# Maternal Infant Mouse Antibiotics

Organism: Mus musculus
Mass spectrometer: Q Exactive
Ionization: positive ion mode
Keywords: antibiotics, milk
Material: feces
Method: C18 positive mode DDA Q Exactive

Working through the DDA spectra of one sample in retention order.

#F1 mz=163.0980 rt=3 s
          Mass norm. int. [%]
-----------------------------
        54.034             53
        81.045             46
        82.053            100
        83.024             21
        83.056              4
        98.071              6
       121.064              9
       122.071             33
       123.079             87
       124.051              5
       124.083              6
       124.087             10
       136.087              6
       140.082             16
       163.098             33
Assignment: Main product ions: 81.045 C4H5N2+, 54.034 C3H4N+. The ion is C8H11N4+.

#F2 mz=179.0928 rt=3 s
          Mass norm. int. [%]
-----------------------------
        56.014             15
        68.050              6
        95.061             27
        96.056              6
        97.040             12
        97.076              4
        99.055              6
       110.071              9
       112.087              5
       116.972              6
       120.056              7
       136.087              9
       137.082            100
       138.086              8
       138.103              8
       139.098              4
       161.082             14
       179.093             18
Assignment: Peaks explained: 137.082 C6H9N4+, 95.061 C5H7N2+. The ion is C8H11N4O+.

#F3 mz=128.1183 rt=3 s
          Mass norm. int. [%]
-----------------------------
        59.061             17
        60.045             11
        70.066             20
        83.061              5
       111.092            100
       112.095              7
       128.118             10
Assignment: Fragments: 111.092 C6H11N2+, 70.066 C4H8N+, 59.061 C2H7N2+. The ion is C6H14N3+.
Structure candidates for C6H13N3 [M+H]+, most likely first: 0.10 2-(2-methyl-4,5-dihydroimidazol-1-yl)ethanamine, CC1=NCCN1CCN; 0.90 none of these

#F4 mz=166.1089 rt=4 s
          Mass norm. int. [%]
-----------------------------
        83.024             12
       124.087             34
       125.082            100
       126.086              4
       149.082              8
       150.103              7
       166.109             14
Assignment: The ion is C7H12N5+.

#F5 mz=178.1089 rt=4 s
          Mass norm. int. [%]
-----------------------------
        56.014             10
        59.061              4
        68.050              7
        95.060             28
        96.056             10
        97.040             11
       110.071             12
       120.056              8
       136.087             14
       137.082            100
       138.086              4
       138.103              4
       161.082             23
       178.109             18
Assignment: Peaks explained: 161.082 C8H9N4+, 137.082 C6H9N4+, 95.060 C5H7N2+. The ion is C8H12N5+.

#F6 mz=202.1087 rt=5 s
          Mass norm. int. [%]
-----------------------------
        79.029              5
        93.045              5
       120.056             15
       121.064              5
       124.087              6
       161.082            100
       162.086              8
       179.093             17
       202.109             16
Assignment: Assigned ions: 161.082 C8H9N4+, 124.087 C6H10N3+, 120.056 C6H6N3+, 79.029 C4H3N2+. The ion is C10H12N5+.

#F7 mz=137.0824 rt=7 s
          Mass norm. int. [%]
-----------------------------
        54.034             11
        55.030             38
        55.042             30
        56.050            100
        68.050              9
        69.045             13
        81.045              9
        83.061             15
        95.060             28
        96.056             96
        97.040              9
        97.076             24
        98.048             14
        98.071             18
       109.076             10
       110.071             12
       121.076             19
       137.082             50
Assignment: Peaks explained: 98.071 C4H8N3+, 97.076 C5H9N2+, 96.056 C4H6N3+, 95.060 C5H7N2+, 56.050 C3H6N+, 55.030 C2H3N2+. The ion is C6H9N4+. May be an in-source fragment of F5.

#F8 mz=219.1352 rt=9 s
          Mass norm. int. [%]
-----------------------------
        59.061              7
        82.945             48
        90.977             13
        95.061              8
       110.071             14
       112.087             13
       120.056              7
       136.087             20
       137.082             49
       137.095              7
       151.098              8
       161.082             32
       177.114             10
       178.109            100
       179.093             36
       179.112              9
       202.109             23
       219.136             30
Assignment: The ion is C10H15N6+. This ion alone may not settle the call.

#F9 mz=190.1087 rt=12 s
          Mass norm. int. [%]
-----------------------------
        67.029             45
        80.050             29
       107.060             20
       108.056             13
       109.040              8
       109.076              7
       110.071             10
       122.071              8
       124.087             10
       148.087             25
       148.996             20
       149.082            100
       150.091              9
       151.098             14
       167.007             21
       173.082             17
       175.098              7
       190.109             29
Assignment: Peaks explained: 149.082 C7H9N4+, 148.087 C8H10N3+, 80.050 C5H6N+, 67.029 C3H3N2+. The ion is C9H12N5+.

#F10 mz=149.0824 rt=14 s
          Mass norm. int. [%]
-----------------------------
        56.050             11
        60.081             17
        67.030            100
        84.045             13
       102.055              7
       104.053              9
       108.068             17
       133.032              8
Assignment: Assigned ions: 67.030 C3H3N2+, 56.050 C3H6N+. The ion is C7H9N4+.

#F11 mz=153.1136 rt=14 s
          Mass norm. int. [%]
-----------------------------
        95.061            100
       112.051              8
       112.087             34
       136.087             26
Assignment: Peaks explained: 112.087 C5H10N3+, 95.061 C5H7N2+. The ion is C7H13N4+.

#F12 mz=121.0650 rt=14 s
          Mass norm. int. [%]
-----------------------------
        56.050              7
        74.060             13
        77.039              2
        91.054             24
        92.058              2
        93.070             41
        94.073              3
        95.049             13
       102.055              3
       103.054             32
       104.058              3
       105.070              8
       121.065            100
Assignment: Main product ions: 103.054 C8H7+, 93.070 C7H9+. The ion is C8H9O+.

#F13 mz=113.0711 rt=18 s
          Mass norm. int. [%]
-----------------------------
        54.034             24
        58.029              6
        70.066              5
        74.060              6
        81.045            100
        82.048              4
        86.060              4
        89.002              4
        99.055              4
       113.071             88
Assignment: Fragment formulas: 81.045 C4H5N2+, 74.060 C3H8NO+, 54.034 C3H4N+. The ion is C5H9N2O+.

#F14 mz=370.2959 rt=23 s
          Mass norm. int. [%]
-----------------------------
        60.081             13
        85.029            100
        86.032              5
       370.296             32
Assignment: Assigned ions: 85.029 C4H5O2+, 60.081 C3H10N+. CAR 14:1, C21H39NO4, [M+H]+; acylcarnitine by its class-specific fragments. Double-bond position and branching are not determined.

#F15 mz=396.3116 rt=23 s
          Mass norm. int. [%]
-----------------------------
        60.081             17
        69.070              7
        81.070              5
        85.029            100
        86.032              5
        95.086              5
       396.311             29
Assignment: Main product ions: 85.029 C4H5O2+, 81.070 C6H9+, 69.070 C5H9+, 60.081 C3H10N+. The ion is C23H42NO4+. Likely class: Fatty Acyls.

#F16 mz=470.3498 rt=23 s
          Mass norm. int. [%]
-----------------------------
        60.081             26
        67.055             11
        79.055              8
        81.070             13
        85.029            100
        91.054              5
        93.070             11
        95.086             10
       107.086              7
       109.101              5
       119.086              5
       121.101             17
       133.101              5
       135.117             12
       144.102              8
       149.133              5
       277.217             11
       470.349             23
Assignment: Fragment formulas: 85.029 C4H5O2+, 60.081 C3H10N+. acylcarnitine; CAR 19:2;O2; C26H47NO6; [M+H]+.

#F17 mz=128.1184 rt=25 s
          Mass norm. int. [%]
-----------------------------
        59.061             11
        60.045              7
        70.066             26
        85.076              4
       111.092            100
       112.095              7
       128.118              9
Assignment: Assigned ions: 111.092 C6H11N2+, 85.076 C4H9N2+, 70.066 C4H8N+, 59.061 C2H7N2+. The ion is C6H14N3+.
Structure candidates for C6H13N3 [M+H]+, most likely first: 0.10 2-(2-methyl-4,5-dihydroimidazol-1-yl)ethanamine, CC1=NCCN1CCN; 0.90 none of these

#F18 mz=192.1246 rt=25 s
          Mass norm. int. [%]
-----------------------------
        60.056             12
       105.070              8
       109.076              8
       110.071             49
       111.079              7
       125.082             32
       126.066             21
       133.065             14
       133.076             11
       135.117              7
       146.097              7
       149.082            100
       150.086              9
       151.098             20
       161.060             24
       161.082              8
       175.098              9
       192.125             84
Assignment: The ion is C9H14N5+.

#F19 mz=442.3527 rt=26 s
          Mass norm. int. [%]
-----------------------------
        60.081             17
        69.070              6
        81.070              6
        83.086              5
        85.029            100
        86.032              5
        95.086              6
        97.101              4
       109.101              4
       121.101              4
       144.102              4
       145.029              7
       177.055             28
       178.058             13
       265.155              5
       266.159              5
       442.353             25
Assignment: Peaks explained: 177.055 C10H9O3+, 85.029 C4H5O2+, 60.081 C3H10N+. Lipid: CAR 18:1;O (C25H47NO5, [M+H]+).

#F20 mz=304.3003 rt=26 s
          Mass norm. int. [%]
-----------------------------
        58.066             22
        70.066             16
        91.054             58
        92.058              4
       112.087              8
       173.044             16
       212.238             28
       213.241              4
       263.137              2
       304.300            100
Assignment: Fragment formulas: 212.238 C14H30N+, 91.054 C7H7+, 58.066 C3H8N+. [M]+ of C21H38N: Benzododecinium, CCCCCCCCCCCC[N+](C)(C)Cc1ccccc1, or an isomer much like it.
Structure candidates for C21H38N [M]+, most likely first: 0.92 Benzododecinium, CCCCCCCCCCCC[N+](C)(C)Cc1ccccc1; 0.08 none of these

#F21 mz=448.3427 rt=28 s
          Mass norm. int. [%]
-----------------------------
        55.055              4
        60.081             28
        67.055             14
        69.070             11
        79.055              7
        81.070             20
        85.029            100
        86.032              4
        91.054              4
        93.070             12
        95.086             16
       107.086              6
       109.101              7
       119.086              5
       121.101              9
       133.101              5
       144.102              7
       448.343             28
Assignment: Fragments: 85.029 C4H5O2+, 81.070 C6H9+, 60.081 C3H10N+. CAR 20:4, C27H45NO4, [M+H]+ (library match).

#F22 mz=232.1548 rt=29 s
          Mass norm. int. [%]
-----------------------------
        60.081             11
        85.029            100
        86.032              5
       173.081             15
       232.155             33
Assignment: Main product ions: 173.081 C8H13O4+, 85.029 C4H5O2+, 60.081 C3H10N+. [M+H]+ of CAR 4:0, C11H21NO4; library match, given at the level the spectrum supports.

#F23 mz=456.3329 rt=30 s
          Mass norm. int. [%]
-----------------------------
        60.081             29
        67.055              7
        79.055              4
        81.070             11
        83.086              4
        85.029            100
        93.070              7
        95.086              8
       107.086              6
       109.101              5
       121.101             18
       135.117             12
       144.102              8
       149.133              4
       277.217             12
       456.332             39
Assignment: Fragment formulas: 277.217 C18H29O2+, 135.117 C10H15+, 121.101 C9H13+, 85.029 C4H5O2+, 81.070 C6H9+, 60.081 C3H10N+. Fragments are those of a acylcarnitine. Mass fits CAR 18:2;O2, C25H45NO6, as [M+H]+.

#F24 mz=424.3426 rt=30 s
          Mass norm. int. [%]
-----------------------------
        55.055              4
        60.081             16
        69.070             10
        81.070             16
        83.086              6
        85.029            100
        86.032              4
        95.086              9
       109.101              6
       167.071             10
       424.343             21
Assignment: Fragments: 167.071 C9H11O3+, 95.086 C7H11+, 85.029 C4H5O2+, 81.070 C6H9+, 69.070 C5H9+, 60.081 C3H10N+. The ion is C25H46NO4+.

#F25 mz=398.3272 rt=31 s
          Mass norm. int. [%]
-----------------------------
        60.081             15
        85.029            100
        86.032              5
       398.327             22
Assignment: Main product ions: 85.029 C4H5O2+, 60.081 C3H10N+. Level 3: CAR 16:1 | C23H43NO4 | [M+H]+. Double-bond position and branching are not determined.

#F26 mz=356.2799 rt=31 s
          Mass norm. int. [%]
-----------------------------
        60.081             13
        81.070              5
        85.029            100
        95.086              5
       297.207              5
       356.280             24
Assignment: Peaks explained: 297.207 C17H29O4+, 85.029 C4H5O2+, 81.070 C6H9+, 60.081 C3H10N+. Lipid: CAR 13:1 (C20H37NO4, [M+H]+).

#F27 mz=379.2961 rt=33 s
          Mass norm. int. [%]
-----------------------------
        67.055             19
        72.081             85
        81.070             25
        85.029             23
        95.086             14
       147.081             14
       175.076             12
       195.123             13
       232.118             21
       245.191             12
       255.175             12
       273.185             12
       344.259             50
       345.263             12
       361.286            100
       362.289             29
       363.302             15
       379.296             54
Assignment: Peaks explained: 361.286 C22H37N2O2+, 72.081 C4H10N+. Ion C22H39N2O3+, likely [M+H]+ of C22H38N2O3; structure open.

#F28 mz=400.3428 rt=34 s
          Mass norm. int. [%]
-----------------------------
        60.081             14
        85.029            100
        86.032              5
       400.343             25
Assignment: Main product ions: 85.029 C4H5O2+, 60.081 C3H10N+. The ion is C23H46NO4+.

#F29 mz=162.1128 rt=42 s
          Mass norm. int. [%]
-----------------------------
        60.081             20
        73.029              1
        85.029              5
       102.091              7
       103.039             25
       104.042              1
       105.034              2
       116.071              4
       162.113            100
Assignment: Fragments: 103.039 C4H7O3+, 60.081 C3H10N+. The ion is C7H16NO3+.
